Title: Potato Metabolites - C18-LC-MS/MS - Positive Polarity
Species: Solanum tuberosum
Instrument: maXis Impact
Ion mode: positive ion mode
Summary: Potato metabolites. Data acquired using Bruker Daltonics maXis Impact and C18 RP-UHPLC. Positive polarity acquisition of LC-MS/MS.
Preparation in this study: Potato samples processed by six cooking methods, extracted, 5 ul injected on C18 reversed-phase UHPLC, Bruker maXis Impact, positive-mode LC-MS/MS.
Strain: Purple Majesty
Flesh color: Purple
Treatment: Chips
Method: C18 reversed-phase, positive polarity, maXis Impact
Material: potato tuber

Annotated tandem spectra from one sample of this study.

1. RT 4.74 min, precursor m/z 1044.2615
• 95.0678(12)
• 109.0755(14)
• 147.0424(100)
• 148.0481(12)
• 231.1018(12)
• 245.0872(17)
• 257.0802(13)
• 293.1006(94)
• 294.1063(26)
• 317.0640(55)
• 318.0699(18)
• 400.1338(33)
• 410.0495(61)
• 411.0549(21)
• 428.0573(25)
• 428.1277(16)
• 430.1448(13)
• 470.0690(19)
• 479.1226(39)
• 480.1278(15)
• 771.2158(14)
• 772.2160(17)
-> Not annotated.

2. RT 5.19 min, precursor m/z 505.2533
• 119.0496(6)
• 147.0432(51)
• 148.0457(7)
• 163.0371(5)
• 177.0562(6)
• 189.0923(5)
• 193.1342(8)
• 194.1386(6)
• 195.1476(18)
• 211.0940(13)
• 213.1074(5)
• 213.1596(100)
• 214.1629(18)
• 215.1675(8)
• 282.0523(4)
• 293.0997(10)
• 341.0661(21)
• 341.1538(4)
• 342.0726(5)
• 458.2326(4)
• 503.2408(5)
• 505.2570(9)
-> Unknown.

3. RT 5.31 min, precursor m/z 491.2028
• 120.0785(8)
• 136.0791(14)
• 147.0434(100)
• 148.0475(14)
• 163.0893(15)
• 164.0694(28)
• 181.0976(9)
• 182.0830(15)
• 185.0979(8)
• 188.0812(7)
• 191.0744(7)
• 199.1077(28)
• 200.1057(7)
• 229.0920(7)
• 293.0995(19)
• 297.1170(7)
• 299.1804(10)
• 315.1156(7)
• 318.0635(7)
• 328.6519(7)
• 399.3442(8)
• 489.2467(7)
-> No confident match or formula.
